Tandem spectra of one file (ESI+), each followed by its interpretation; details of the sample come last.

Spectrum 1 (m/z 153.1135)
(59.0612 7) [C2H7N2+] (68.0502 9) [C4H6N+] (70.0659 22) [C4H8N+] (71.0611 13) [C3H7N2+] (72.0815 10) [C4H10N+] (83.0611 6) [C4H7N2+] (85.0766 14) [C4H9N2+] (95.0609 24) [C5H7N2+]
(97.0765 8) [C5H9N2+] (109.0764 12) [C6H9N2+] (110.0716 42) [C5H8N3+] (111.0795 23) (111.0920 38) [C6H11N2+] (112.0873 100) [C5H10N3+] (113.0907 6) (114.1028 8) [C5H12N3+]
(136.0871 31) [C7H10N3+] (153.1136 64) [precursor]
Result: The ion is C7H13N4+. RT 7.5 min.

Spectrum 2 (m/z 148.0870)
(66.0346 14) [C4H4N+] (67.0298 100) [C3H3N2+] (68.0502 3) (80.0503 3) (82.0531 4) (106.9049 3) (107.0608 31) [C6H7N2+] (108.0559 11) [C5H6N3+]
(108.0686 16) [C6H8N2+•] (108.9046 4) (109.0638 4) (109.0764 6) [C6H9N2+] (121.0764 4) [C7H9N2+] (122.0717 10) [C6H8N3+] (123.9647 9) (124.9679 7)
(140.0818 3) (148.0870 72) [precursor]
Result: The ion is C8H10N3+. RT 7.3 min.

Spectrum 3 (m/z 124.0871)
(54.0347 1) [C3H4N+] (56.0503 1) [C3H6N+] (59.0612 1) [C2H7N2+] (68.0502 1) [C4H6N+] (81.0453 10) [C4H5N2+] (82.0532 1) (82.0658 1) [C5H8N+] (83.0610 15) [C4H7N2+]
(84.0450 9) (85.0767 1) (97.0765 1) [C5H9N2+] (107.0608 3) [C6H7N2+] (109.0765 1) (124.0872 100) [precursor]
Result: The ion is C6H10N3+. RT 7.5 min.

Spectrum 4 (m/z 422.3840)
(57.0707 100) [C4H9+] (58.0740 7) (59.0500 45) [C3H7O+] (69.0706 4) [C5H9+] (71.0862 92) [C5H11+] (72.0896 7) (85.1018 71) [C6H13+] (86.1052 5)
(89.0604 8) (99.1173 8) [C7H15+] (103.0759 6) [C5H11O2+] (113.1329 4) (117.0913 13) [C6H13O2+] (161.1173 3) (169.1950 3) (227.2371 6) [C15H31O+]
(285.2794 7) (405.3569 7)
Result: Ion C23H52NO5+, likely [M+NH4]+ of C23H48O5; structure open. Likely class: Organooxygen compounds. RT 6.9 min.
Chance of each structure for C23H48O5 [M+NH4]+: CCCCCCCCCCCCOCC(C)OCC(C)OCC(C)OCCO (in silico) (0.14); CCCCCCCCCCCCOCC(C)OCC(C)OCCOCC(C)O (in silico) (0.03); other (0.83)

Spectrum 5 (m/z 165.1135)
(59.0612 9) [C2H7N2+] (83.0610 20) [C4H7N2+] (84.0644 1) (97.0764 1) (107.0608 8) [C6H7N2+] (109.0763 2) (122.0716 7) [C6H8N3+] (123.0794 1)
(123.0920 2) (124.0872 100) [C6H10N3+] (125.0712 10) (125.0823 15) [C5H9N4+] (125.0903 4) (138.1029 1) (148.0870 13) [C8H10N3+] (149.0710 1)
(150.1026 2) (165.1136 20) [precursor]
Result: The ion is C8H13N4+. RT 7.2 min.

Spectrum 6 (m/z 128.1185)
(58.0659 8) [C3H8N+] (59.0612 22) [C2H7N2+] (60.0452 9) (70.0658 62) [C4H8N+] (71.0692 4) (83.0609 8) [C4H7N2+] (84.0449 6) (84.0813 24) [C5H10N+]
(85.0403 9) (85.0766 38) [C4H9N2+] (86.0969 10) [C5H12N+] (87.0924 4) [C4H11N2+] (91.8887 5) (100.0762 4) (101.0713 5) (111.0920 100) [C6H11N2+]
(112.0954 11) (128.1184 12) [precursor]
Result: The ion is C6H14N3+. RT 7.1 min.
Chance of each structure for C6H13N3 [M+H]+: 2-(2-methyl-4,5-dihydroimidazol-1-yl)ethanamine, CC1=NCCN1CCN (0.10); other (0.90)

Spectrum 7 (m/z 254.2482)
(55.0551 15) [C4H7+] (57.0708 14) [C4H9+] (60.0453 16) [C2H6NO+] (69.0707 43) [C5H9+] (71.0863 9) [C5H11+] (83.0222 8) (83.0862 30) [C6H11+] (85.1019 9) [C6H13+]
(90.9773 11) (95.0862 9) [C7H11+] (97.1018 14) [C7H13+] (109.1018 10) [C8H13+] (117.9838 8) (121.1014 11) [C9H13+] (185.8890 10) (212.2374 33) [C14H30N+]
(237.1857 8) (254.2482 100) [precursor]
Result: The ion is C16H32NO+. RT 6.5 min.
Chance of each structure: N-[(Z)-tetradec-9-enyl]acetamide, CCCCC=CCCCCCCCCNC(C)=O as [M+H]+ (0.12); N-(3-hydroxytetradecan-2-yl)acetamide, CCCCCCCCCCCC(O)C(C)NC(C)=O as [M+H-H2O]+ (0.07); other (0.81)

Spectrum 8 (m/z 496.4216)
(57.0708 3) (71.0862 2) (80.9485 2) (87.0449 2) (89.0603 100) (90.0637 4) (90.9772 3) (133.0862 59)
(134.0897 4) (177.1123 17) (195.1232 3) (215.9138 2) (221.0860 2) (239.1494 4) [C10H23O6+] (283.1753 57) [C12H27O7+] (284.1788 11)
(285.1809 2) (416.0302 2)
Result: Ion C26H58NO7+, likely [M+NH4]+ of C26H54O7; structure open. Likely class: Organooxygen compounds. RT 6.5 min.
Chance of each structure for C26H54O7 [M+NH4]+: 3,6,9,12,15,18-Hexaoxadotriacontan-1-ol, CCCCCCCCCCCCCCOCCOCCOCCOCCOCCOCCO (0.30); CCCCCCCCCCCCC(C)OCCOCCOCCOCCOCCOCCO (in silico) (0.07); other (0.63)

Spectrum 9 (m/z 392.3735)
(57.0707 96) [C4H9+] (58.0741 8) (59.0499 69) [C3H7O+] (71.0862 100) [C5H11+] (72.0896 8) (83.0862 8) [C6H11+] (85.1018 65) [C6H13+] (89.0602 8)
(90.9773 11) (97.1018 7) [C7H13+] (99.1173 10) [C7H15+] (113.1327 7) [C8H17+] (117.0912 24) [C6H13O2+] (149.0233 46) (150.0269 19) (184.8892 17)
(193.1439 5) [C9H21O4+] (284.8130 8)
Result: Ion C22H50NO4+, likely [M+NH4]+ of C22H46O4; structure open. Likely class: Organooxygen compounds. RT 7.3 min.
Chance of each structure for C22H46O4 [M+NH4]+: CCCCCCCCCCCCCOCC(C)OCC(C)OCC(C)O (in silico) (0.10); other (0.90)

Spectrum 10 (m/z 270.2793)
(57.0707 21) [C4H9+] (66.9666 2) (69.0707 3) [C5H9+] (71.0863 21) [C5H11+] (80.9484 5) (82.9455 3) (83.0222 2) (90.8812 1)
(91.0966 2) (132.0237 2) (135.0029 3) (158.1541 28) [C9H20NO+] (159.1572 3) (184.8891 13) (207.9641 2) (214.0219 2)
(230.1406 3) (270.2791 100) [precursor]
Result: Ion C17H36NO+, likely [M+H]+ of C17H35NO; structure open. RT 6.6 min.
Chance of each structure for C17H35NO [M+H]+: N,N-bis(2-ethylhexyl)formamide, CCCCC(CC)CN(C=O)CC(CC)CCCC (0.24); N-octylnonanamide, CCCCCCCCNC(=O)CCCCCCCC (0.06); N,N-dioctylformamide, CCCCCCCCN(C=O)CCCCCCCC (0.04); other (0.66)

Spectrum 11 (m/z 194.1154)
(58.0660 12) [C3H8N+] (89.0603 92) (95.0611 7) (109.0766 6) (110.0717 8) (111.0923 11) (112.0874 10) (113.0827 9)
(133.0864 20) (135.0441 34) (135.1171 7) (136.0871 9) (151.0979 9) (153.1138 8) (155.0929 10) (178.1088 9)
(179.1290 6) (194.1169 100) [precursor]
Result: The ion is C9H17NNaO2+. This ion alone may not settle the call. RT 7.2 min.

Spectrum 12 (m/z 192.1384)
(53.9138 2) (58.0660 3) (59.0500 1) (68.9057 1) (79.1024 1) (91.0548 2) (91.8872 3) (94.9398 1)
(100.0762 7) [C5H10NO+] (118.8433 1) (119.0494 100) [C8H7O+] (120.0527 9) (128.0195 3) (129.9652 1) (135.0441 8) (137.9766 1)
(149.0598 2) (192.1384 95) [precursor]
Result: The ion is C12H18NO+. Likely class: Benzene and substituted derivatives. RT 6.9 min.

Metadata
MS platform: Q Exactive
Study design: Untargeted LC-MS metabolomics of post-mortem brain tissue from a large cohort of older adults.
Material: standard mix
Run type: standard
Project: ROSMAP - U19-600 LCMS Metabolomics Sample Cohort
